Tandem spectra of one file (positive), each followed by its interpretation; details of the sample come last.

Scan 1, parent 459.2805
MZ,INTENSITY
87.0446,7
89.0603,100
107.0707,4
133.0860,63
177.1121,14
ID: Best structure, with high confidence: decaethylene glycol, OCCOCCOCCOCCOCCOCCOCCOCCOCCOCCO (C20H42O11, [M+H]+). Confidence 0.92. Observed at 4.0 min.
Structure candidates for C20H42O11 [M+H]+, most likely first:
  0.92 decaethylene glycol, OCCOCCOCCOCCOCCOCCOCCOCCOCCOCCO
  0.08 something else
Peak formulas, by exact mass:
  m/z 87.0446 C4H7O2+
  m/z 89.0603 C4H9O2+ (piece *CCOCCO)
  m/z 133.0860 C6H13O3+ (piece *CCOCCOCCO)
  m/z 177.1121 C8H17O4+ (piece *CCOCCOCCOCCO)

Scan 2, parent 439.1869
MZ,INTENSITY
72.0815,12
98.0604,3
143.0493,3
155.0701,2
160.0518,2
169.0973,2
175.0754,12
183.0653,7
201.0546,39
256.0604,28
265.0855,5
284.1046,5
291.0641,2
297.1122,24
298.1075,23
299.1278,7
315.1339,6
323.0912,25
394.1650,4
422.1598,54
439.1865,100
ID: Composition C24H27N2O6+; not identified further. Confidence 0.94. Observed at 4.0 min.
Peak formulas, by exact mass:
  m/z 72.0815 C4H10N+
  m/z 98.0604 C5H8NO+
  m/z 143.0493 C10H7O+
  m/z 155.0701 C8H11O3+
  m/z 169.0973 C8H13N2O2+
  m/z 175.0754 C11H11O2+
  m/z 183.0653 C9H11O4+
  m/z 201.0546 C12H9O3+
  m/z 256.0604 C14H10NO4+
  m/z 265.0855 C17H13O3+
  m/z 284.1046 C17H16O4+•
  m/z 297.1122 C18H17O4+
  m/z 298.1075 C17H16NO4+
  m/z 299.1278 C18H19O4+
  m/z 315.1339 C17H19N2O4+
  m/z 323.0912 C19H15O5+
  m/z 394.1650 C23H24NO5+ (CH3NO lost)
  m/z 422.1598 C24H24NO6+ (NH3 lost)
  m/z 439.1865 C24H27N2O6+ precursor

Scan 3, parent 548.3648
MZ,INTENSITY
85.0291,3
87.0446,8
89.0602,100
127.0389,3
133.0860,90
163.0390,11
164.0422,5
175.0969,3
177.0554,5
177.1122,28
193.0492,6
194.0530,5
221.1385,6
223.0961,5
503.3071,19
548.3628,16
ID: C24H54NO12+; most likely C24H50O12 as [M+NH4]+. No structure assigned. Confidence 0.92. Observed at 4.1 min.
Structure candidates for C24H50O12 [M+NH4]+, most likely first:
  0.13 CCOCCOCCOCCOCCOCCOCCOCCOCCOCCOCCOCCO (in silico)
  0.87 something else
Peak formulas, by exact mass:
  m/z 87.0446 C4H7O2+
  m/z 89.0602 C4H9O2+
  m/z 133.0860 C6H13O3+
  m/z 163.0390 C9H7O3+
  m/z 177.0554 C10H9O3+
  m/z 177.1122 C8H17O4+
  m/z 193.0492 C10H9O4+
  m/z 221.1385 C10H21O5+
  m/z 223.0961 C12H15O4+
  m/z 503.3071 C22H47O12+ (C2H7N lost)
  m/z 548.3628 C24H54NO12+ precursor

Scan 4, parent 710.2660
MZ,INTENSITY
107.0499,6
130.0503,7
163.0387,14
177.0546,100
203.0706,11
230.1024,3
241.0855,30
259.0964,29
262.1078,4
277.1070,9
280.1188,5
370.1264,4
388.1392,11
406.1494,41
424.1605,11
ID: Composition C31H45NNaO16+; not identified further. This ion alone may not settle the call. Confidence 0.95. Observed at 4.2 min.
Peak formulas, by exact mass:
  m/z 107.0499 C7H7O+
  m/z 130.0503 C5H8NO3+
  m/z 163.0387 C9H7O3+
  m/z 177.0546 C10H9O3+
  m/z 203.0706 C12H11O3+
  m/z 241.0855 C15H13O3+
  m/z 259.0964 C15H15O4+
  m/z 262.1078 C14H16NO4+
  m/z 277.1070 C15H17O5+
  m/z 280.1188 C14H18NO5+

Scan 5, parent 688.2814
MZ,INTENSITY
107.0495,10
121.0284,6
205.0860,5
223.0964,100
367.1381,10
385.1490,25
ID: C31H46NO16+; most likely C31H42O16 as [M+NH4]+. No structure assigned. Confidence 0.94. Observed at 4.2 min.
Peak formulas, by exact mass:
  m/z 107.0495 C7H7O+
  m/z 121.0284 C7H5O2+
  m/z 205.0860 C12H13O3+
  m/z 223.0964 C12H15O4+
  m/z 367.1381 C18H23O8+
  m/z 385.1490 C18H25O9+

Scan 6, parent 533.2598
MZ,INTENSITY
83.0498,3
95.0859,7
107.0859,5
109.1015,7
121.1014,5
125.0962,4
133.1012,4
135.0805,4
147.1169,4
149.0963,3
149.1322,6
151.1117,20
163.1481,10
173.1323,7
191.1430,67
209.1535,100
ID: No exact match. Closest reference: Eriojaposide A, CC1=CC(=O)CC(C)(C)C1C=CC(C)OC1OC(COC2OCC(O)C(O)C2O)C(O)C(O)C1O ([M+H]+ 503.2487), shifted by +30.0106 (+CH2O). Formula C25H40O12, [M+H]+. The link is tentative. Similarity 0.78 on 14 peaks. Observed at 4.3 min.
Peak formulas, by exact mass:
  m/z 83.0498 C5H7O+
  m/z 95.0859 C7H11+
  m/z 107.0859 C8H11+
  m/z 109.1015 C8H13+
  m/z 121.1014 C9H13+
  m/z 125.0962 C8H13O+
  m/z 133.1012 C10H13+
  m/z 135.0805 C9H11O+
  m/z 147.1169 C11H15+
  m/z 149.0963 C10H13O+
  m/z 149.1322 C11H17+
  m/z 151.1117 C10H15O+
  m/z 163.1481 C12H19+
  m/z 173.1323 C13H17+
  m/z 191.1430 C13H19O+
  m/z 209.1535 C13H21O2+

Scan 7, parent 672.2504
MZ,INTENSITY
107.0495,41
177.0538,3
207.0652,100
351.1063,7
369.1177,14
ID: C30H42NO16+; most likely C30H38O16 as [M+NH4]+. No structure assigned. Likely class: Cinnamic acids and derivatives. Confidence 0.99. Observed at 4.4 min.
Peak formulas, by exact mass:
  m/z 107.0495 C7H7O+
  m/z 207.0652 C11H11O4+
  m/z 351.1063 C17H19O8+
  m/z 369.1177 C17H21O9+

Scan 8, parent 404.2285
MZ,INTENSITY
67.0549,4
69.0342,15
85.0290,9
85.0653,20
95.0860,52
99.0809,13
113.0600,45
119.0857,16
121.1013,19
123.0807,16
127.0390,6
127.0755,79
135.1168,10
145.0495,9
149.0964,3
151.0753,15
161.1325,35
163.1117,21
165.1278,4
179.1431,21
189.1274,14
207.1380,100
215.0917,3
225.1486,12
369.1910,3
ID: C19H34NO8+; most likely C19H30O8 as [M+NH4]+. No structure assigned. Confidence 0.99. Observed at 4.5 min.
Peak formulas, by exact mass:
  m/z 69.0342 C4H5O+
  m/z 85.0290 C4H5O2+
  m/z 85.0653 C5H9O+
  m/z 95.0860 C7H11+
  m/z 99.0809 C6H11O+
  m/z 113.0600 C6H9O2+
  m/z 119.0857 C9H11+
  m/z 121.1013 C9H13+
  m/z 123.0807 C8H11O+
  m/z 127.0390 C6H7O3+
  m/z 127.0755 C7H11O2+
  m/z 135.1168 C10H15+
  m/z 145.0495 C6H9O4+
  m/z 151.0753 C9H11O2+
  m/z 161.1325 C12H17+
  m/z 163.1117 C11H15O+
  m/z 179.1431 C12H19O+
  m/z 189.1274 C13H17O+
  m/z 207.1380 C13H19O2+
  m/z 225.1486 C13H21O3+

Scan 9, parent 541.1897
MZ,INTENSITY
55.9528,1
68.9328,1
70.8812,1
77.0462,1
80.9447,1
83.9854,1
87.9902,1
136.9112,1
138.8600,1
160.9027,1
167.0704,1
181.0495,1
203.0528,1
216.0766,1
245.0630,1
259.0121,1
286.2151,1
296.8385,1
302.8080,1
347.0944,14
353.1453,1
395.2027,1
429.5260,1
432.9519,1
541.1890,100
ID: Composition C23H34NaO13+; not identified further. Confidence 0.96. Observed at 4.6 min.
Peak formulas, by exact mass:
  m/z 167.0704 C9H11O3+
  m/z 181.0495 C9H9O4+
  m/z 203.0528 C6H12NaO6+
  m/z 245.0630 C8H14NaO7+
  m/z 347.0944 C12H20NaO10+
  m/z 353.1453 C14H25O10+
  m/z 395.2027 C19H32NaO7+
  m/z 541.1890 C23H34NaO13+ precursor

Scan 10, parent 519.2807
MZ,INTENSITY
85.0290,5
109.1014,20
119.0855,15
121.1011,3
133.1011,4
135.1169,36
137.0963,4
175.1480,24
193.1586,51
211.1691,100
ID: Composition C25H43O11+; not identified further. Confidence 0.94. Observed at 4.6 min.
Peak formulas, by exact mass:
  m/z 85.0290 C4H5O2+
  m/z 109.1014 C8H13+
  m/z 119.0855 C9H11+
  m/z 133.1011 C10H13+
  m/z 135.1169 C10H15+
  m/z 175.1480 C13H19+
  m/z 193.1586 C13H21O+
  m/z 211.1691 C13H23O2+

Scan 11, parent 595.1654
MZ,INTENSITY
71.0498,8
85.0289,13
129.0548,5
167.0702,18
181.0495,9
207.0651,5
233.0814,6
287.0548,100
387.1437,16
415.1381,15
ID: Tentative: kaempferol-3-O-rutinoside (C27H30O15, [M+H]+), CC1OC(OCC2OC(Oc3c(-c4ccc(O)cc4)oc4cc(O)cc(O)c4c3=O)C(O)C(O)C2O)C(O)C(O)C1O, or a close isomer. The isomer Kaempferol-7-O-neohesperidoside (CC1OC(OC2C(Oc3c(-c4ccc(O)cc4)oc4cc(O)cc(O)c4c3=O)OC(CO)C(O)C2O)C(O)C(O)C1O) fits about as well. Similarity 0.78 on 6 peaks. Observed at 4.6 min.
Peak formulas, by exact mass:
  m/z 71.0498 C4H7O+
  m/z 85.0289 C4H5O2+
  m/z 129.0548 C6H9O3+
  m/z 287.0548 C15H11O6+

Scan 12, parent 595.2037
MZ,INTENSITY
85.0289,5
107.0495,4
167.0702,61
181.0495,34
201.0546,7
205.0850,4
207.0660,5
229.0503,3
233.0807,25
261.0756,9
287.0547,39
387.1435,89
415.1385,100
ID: Composition C28H35O14+; not identified further. Confidence 1.00. Observed at 4.6 min.
Peak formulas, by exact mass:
  m/z 85.0289 C4H5O2+
  m/z 107.0495 C7H7O+
  m/z 167.0702 C9H11O3+
  m/z 181.0495 C9H9O4+
  m/z 201.0546 C12H9O3+
  m/z 207.0660 C11H11O4+
  m/z 233.0807 C13H13O4+
  m/z 261.0756 C14H13O5+
  m/z 287.0547 C15H11O6+
  m/z 387.1435 C21H23O7+
  m/z 415.1385 C22H23O8+

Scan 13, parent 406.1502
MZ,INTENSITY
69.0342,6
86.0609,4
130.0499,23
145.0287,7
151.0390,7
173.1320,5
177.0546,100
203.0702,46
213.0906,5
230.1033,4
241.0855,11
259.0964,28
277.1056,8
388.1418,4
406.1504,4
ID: Ion formula probably C20H24NO8+. Confidence 0.84. Observed at 4.6 min.
Peak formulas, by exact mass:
  m/z 69.0342 C4H5O+
  m/z 130.0499 C5H8NO3+
  m/z 145.0287 C9H5O2+
  m/z 151.0390 C8H7O3+
  m/z 173.1320 C13H17+
  m/z 177.0546 C10H9O3+
  m/z 203.0702 C12H11O3+
  m/z 213.0906 C14H13O2+
  m/z 241.0855 C15H13O3+
  m/z 259.0964 C15H15O4+
  m/z 406.1504 C20H24NO8+ precursor

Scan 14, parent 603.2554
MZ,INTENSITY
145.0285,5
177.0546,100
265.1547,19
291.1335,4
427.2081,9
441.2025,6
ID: C30H39N2O11+; most likely C30H38N2O11 as [M+H]+. No structure assigned. Confidence 0.98. Observed at 4.6 min.
Structure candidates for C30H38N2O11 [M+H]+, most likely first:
  0.16 COc1cc(C=CC(=O)NCCCCNC(=O)C=Cc2ccc(OC3OC(CO)C(O)C(O)C3O)c(OC)c2)ccc1O (in silico)
  0.84 something else
Peak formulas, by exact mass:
  m/z 145.0285 C9H5O2+
  m/z 177.0546 C10H9O3+
  m/z 265.1547 C14H21N2O3+
  m/z 427.2081 C20H31N2O8+
  m/z 441.2025 C24H29N2O6+

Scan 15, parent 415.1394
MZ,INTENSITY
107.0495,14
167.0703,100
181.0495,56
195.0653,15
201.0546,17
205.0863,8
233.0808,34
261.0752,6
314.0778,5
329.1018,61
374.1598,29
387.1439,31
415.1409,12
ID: Composition C22H23O8+; not identified further. Confidence 0.99. Possibly an in-source product of scan 12. Observed at 4.6 min.
Peak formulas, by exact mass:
  m/z 107.0495 C7H7O+
  m/z 167.0703 C9H11O3+
  m/z 181.0495 C9H9O4+
  m/z 195.0653 C10H11O4+
  m/z 201.0546 C12H9O3+
  m/z 205.0863 C12H13O3+
  m/z 233.0808 C13H13O4+
  m/z 261.0752 C14H13O5+
  m/z 329.1018 C18H17O6+ (C4H6O2 lost)
  m/z 387.1439 C21H23O7+ (CO lost)
  m/z 415.1409 C22H23O8+ precursor

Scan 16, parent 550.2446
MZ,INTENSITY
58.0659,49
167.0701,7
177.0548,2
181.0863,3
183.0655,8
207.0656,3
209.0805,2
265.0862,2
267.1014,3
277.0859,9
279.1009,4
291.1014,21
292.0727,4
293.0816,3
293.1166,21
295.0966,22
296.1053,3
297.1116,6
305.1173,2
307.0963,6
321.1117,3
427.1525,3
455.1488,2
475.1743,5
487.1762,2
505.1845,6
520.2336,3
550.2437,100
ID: Composition C31H36NO8+; not identified further. Confidence 0.97. Observed at 4.7 min.
Peak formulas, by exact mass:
  m/z 58.0659 C3H8N+
  m/z 167.0701 C9H11O3+
  m/z 181.0863 C10H13O3+
  m/z 183.0655 C9H11O4+
  m/z 207.0656 C11H11O4+
  m/z 267.1014 C17H15O3+
  m/z 277.0859 C18H13O3+
  m/z 279.1009 C18H15O3+
  m/z 291.1014 C19H15O3+
  m/z 293.0816 C18H13O4+
  m/z 293.1166 C19H17O3+
  m/z 295.0966 C18H15O4+
  m/z 297.1116 C18H17O4+
  m/z 305.1173 C20H17O3+
  m/z 307.0963 C19H15O4+
  m/z 321.1117 C20H17O4+
  m/z 475.1743 C28H27O7+ (C3H9NO lost)
  m/z 487.1762 C29H27O7+ (C2H9NO lost)
  m/z 505.1845 C29H29O8+ (C2H7N lost)
  m/z 520.2336 C30H34NO7+ (CH2O lost)
  m/z 550.2437 C31H36NO8+ precursor

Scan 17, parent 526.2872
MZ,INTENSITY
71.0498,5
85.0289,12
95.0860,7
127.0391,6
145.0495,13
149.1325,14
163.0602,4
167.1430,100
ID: C23H44NO12+; most likely C23H40O12 as [M+NH4]+. No structure assigned. Confidence 0.99. Observed at 4.7 min.
Peak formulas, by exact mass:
  m/z 71.0498 C4H7O+
  m/z 85.0289 C4H5O2+
  m/z 95.0860 C7H11+
  m/z 127.0391 C6H7O3+
  m/z 145.0495 C6H9O4+
  m/z 149.1325 C11H17+
  m/z 163.0602 C6H11O5+
  m/z 167.1430 C11H19O+

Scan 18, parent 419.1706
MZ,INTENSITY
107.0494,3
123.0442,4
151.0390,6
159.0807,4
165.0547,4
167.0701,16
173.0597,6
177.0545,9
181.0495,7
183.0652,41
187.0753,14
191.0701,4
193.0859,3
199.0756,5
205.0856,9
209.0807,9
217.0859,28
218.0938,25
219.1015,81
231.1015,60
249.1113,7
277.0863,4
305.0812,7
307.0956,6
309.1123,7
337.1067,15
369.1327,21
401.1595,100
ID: Composition C22H27O8+; not identified further. Confidence 1.00. Observed at 4.7 min.
Peak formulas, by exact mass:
  m/z 123.0442 C7H7O2+
  m/z 151.0390 C8H7O3+
  m/z 159.0807 C11H11O+
  m/z 167.0701 C9H11O3+
  m/z 173.0597 C11H9O2+
  m/z 177.0545 C10H9O3+
  m/z 181.0495 C9H9O4+
  m/z 183.0652 C9H11O4+
  m/z 187.0753 C12H11O2+
  m/z 199.0756 C13H11O2+
  m/z 205.0856 C12H13O3+
  m/z 209.0807 C11H13O4+
  m/z 217.0859 C13H13O3+
  m/z 218.0938 C13H14O3+•
  m/z 219.1015 C13H15O3+
  m/z 231.1015 C14H15O3+
  m/z 249.1113 C14H17O4+
  m/z 305.0812 C19H13O4+
  m/z 307.0956 C19H15O4+
  m/z 309.1123 C19H17O4+
  m/z 337.1067 C20H17O5+ (C2H10O3 lost)
  m/z 369.1327 C21H21O6+ (CH6O2 lost)
  m/z 401.1595 C22H25O7+ (H2O lost)

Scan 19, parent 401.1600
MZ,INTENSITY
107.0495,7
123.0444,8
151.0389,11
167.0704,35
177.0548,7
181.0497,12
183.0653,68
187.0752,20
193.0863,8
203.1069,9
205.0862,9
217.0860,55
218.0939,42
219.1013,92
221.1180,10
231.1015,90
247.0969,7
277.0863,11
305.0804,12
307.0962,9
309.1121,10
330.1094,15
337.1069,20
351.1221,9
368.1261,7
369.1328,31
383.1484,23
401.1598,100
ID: Composition C22H25O7+; not identified further. Confidence 1.00. Observed at 4.7 min.
Peak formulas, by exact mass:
  m/z 107.0495 C7H7O+
  m/z 123.0444 C7H7O2+
  m/z 151.0389 C8H7O3+
  m/z 167.0704 C9H11O3+
  m/z 177.0548 C10H9O3+
  m/z 181.0497 C9H9O4+
  m/z 183.0653 C9H11O4+
  m/z 187.0752 C12H11O2+
  m/z 193.0863 C11H13O3+
  m/z 203.1069 C13H15O2+
  m/z 205.0862 C12H13O3+
  m/z 217.0860 C13H13O3+
  m/z 218.0939 C13H14O3+•
  m/z 219.1013 C13H15O3+
  m/z 221.1180 C13H17O3+
  m/z 231.1015 C14H15O3+
  m/z 247.0969 C14H15O4+
  m/z 305.0804 C19H13O4+ (C3H12O3 lost)
  m/z 307.0962 C19H15O4+ (C3H10O3 lost)
  m/z 309.1121 C19H17O4+ (C3H8O3 lost)
  m/z 330.1094 C18H18O6+•
  m/z 337.1069 C20H17O5+ (C2H8O2 lost)
  m/z 351.1221 C21H19O5+ (CH6O2 lost)
  m/z 369.1328 C21H21O6+ (CH4O lost)
  m/z 383.1484 C22H23O6+ (H2O lost)
  m/z 401.1598 C22H25O7+ precursor

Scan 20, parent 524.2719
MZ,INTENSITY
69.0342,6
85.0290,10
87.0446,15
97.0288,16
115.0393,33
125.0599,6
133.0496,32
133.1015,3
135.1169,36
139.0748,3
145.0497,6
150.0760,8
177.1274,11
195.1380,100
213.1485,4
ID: C23H42NO12+; most likely C23H38O12 as [M+NH4]+. No structure assigned. Confidence 0.99. Observed at 4.7 min.
Structure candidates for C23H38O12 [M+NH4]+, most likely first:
  0.08 CCC=CCC1C(CC(=O)O)CCC1OC1OC(COC2OCC(O)(CO)C2O)C(O)C(O)C1O (in silico)
  0.04 CCC=CCC1C(CC(=O)O)CCC1OC1OC(CO)C(O)C(O)C1OC1OCC(O)(CO)C1O (in silico)
  0.88 something else
Peak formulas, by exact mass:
  m/z 69.0342 C4H5O+
  m/z 85.0290 C4H5O2+
  m/z 87.0446 C4H7O2+
  m/z 97.0288 C5H5O2+
  m/z 115.0393 C5H7O3+
  m/z 125.0599 C7H9O2+
  m/z 133.0496 C5H9O4+
  m/z 135.1169 C10H15+
  m/z 145.0497 C6H9O4+
  m/z 150.0760 C5H12NO4+
  m/z 177.1274 C12H17O+
  m/z 195.1380 C12H19O2+
  m/z 213.1485 C12H21O3+

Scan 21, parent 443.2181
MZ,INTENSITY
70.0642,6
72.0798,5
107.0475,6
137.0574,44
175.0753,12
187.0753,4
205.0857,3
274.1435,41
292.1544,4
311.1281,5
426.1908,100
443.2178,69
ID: Composition C24H31N2O6+; not identified further. Confidence 0.98. Observed at 4.8 min.
Peak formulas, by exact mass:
  m/z 70.0642 C4H8N+
  m/z 175.0753 C11H11O2+
  m/z 187.0753 C12H11O2+
  m/z 274.1435 C16H20NO3+
  m/z 311.1281 C19H19O4+
  m/z 426.1908 C24H28NO6+ (NH3 lost)
  m/z 443.2178 C24H31N2O6+ precursor

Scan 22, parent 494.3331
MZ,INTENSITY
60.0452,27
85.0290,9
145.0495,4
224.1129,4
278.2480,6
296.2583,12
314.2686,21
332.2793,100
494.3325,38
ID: C24H48NO9+; most likely C24H47NO9 as [M+H]+. No structure assigned. Likely class: Fatty Acyls. Confidence 0.97. Observed at 4.8 min.
Peak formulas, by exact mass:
  m/z 60.0452 C2H6NO+
  m/z 85.0290 C4H5O2+
  m/z 296.2583 C18H34NO2+
  m/z 314.2686 C18H36NO3+
  m/z 332.2793 C18H38NO4+
  m/z 494.3325 C24H48NO9+ precursor

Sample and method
Sample origin: Nandina domestica
Acquired on: Orbitrap Fusion
Run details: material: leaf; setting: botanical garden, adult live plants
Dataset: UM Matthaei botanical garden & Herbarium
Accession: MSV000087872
